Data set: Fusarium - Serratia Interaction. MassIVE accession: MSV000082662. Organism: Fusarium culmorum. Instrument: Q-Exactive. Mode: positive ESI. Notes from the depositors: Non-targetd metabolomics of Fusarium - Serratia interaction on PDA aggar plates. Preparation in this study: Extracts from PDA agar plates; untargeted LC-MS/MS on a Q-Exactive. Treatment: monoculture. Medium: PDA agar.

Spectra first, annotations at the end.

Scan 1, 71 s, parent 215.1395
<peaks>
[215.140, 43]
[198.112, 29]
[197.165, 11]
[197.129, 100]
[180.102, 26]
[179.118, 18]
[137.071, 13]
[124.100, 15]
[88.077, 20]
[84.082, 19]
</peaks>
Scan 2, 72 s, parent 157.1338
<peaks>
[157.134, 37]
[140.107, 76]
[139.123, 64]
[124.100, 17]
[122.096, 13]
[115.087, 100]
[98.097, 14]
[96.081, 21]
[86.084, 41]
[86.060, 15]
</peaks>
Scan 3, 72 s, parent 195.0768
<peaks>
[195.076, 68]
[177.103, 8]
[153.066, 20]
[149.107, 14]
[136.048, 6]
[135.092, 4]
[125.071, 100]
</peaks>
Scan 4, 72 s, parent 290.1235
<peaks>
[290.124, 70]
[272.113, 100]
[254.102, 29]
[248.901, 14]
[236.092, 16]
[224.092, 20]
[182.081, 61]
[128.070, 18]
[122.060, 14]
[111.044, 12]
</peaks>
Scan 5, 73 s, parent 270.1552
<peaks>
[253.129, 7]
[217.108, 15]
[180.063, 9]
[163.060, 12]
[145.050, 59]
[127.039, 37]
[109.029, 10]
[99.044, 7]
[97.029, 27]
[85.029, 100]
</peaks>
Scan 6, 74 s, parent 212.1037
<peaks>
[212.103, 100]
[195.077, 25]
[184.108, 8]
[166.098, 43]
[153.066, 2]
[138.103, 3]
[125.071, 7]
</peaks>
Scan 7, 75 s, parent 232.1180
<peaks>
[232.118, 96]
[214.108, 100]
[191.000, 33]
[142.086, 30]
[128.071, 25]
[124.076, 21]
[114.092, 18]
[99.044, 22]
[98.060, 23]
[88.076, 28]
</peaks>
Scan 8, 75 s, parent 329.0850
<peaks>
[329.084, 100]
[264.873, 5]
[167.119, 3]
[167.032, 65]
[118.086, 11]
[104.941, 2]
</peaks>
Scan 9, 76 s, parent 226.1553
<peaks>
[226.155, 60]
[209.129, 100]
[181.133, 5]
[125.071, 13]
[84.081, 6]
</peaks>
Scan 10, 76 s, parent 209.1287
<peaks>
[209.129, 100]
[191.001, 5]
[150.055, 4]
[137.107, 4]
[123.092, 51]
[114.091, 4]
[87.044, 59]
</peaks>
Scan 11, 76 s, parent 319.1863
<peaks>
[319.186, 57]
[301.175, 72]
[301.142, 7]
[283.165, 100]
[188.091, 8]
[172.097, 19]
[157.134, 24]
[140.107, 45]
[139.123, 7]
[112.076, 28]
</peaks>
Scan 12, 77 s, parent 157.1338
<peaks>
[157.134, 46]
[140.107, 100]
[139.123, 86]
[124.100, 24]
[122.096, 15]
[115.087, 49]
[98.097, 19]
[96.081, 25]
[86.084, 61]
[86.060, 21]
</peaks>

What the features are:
1 (215.1395): C10H19N2O3+; most likely C10H18N2O3 as [M+H]+. No structure assigned. Confidence 0.76.
Ranked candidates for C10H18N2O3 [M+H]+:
- Dethiobiotin, CC1NC(=O)NC1CCCCCC(=O)O, p=8%
- 6-amino-2-(cyclopropanecarbonylamino)hexanoic acid, NCCCCC(NC(=O)C1CC1)C(=O)O, p=5%
- something else, p=87%
2 (157.1338): C8H17N2O+; most likely C8H16N2O as [M+H]+. No structure assigned. Confidence 0.79.
3 (195.0768): Composition C9H11N2O3+; not identified further. Confidence 0.98.
4 (290.1235): Composition C12H20NO7+; not identified further.
5 (270.1552): C10H24NO7+; most likely C10H20O7 as [M+NH4]+. No structure assigned. Likely class: Organooxygen compounds. Confidence 0.99.
6 (212.1037): C9H14N3O3+; most likely C9H13N3O3 as [M+H]+. No structure assigned. Likely class: Carboxylic acids and derivatives. Confidence 0.72.
7 (232.1180): Composition C10H18NO5+; not identified further.
Ranked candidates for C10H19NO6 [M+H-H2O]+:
- CC(=O)C(C)NC(C=O)C(O)C(O)C(O)CO (in silico), p=14%
- 3,4,5,6-tetrahydroxy-1-morpholin-4-ylhexan-2-one, O=C(CN1CCOCC1)C(O)C(O)C(O)CO, p=6%
- something else, p=80%
8 (329.0850): C12H18NaO9+; most likely C12H18O9 as [M+Na]+. No structure assigned.
Ranked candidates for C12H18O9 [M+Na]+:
- Penicitriketo, CC(=O)C1(O)C=C(OC2OC(CO)C(O)C(O)C2O)CO1, p=10%
- CC1OC(CO)=C(OC2OC(CO)C(O)C(O)C2O)C1=O, p=3%
- CC1=C(OC2OC(CO)C(O)C(O)C2O)C(=O)C(O)CO1 (in silico), p=3%
- something else, p=84%
9 (226.1553): C11H20N3O2+; most likely C11H19N3O2 as [M+H]+. No structure assigned. Likely class: Carboxylic acids and derivatives. Confidence 0.97.
Ranked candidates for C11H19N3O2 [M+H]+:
- NCCCCC1NC(=O)C2CCCN2C1=O, p=40%
- something else, p=60%
10 (209.1287): Composition C11H17N2O2+; not identified further.
Ranked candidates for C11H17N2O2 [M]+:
- CC(=O)OCC[n+]1ccc(N(C)C)cc1 (in silico), p=13%
- CN(C)c1cc[n+](CCCC(=O)O)cc1 (in silico), p=3%
- something else, p=84%
11 (319.1863): C14H27N2O6+; most likely C14H26N2O6 as [M+H]+. No structure assigned.
12 (157.1338): Composition C8H17N2O+; not identified further. Confidence 0.99.
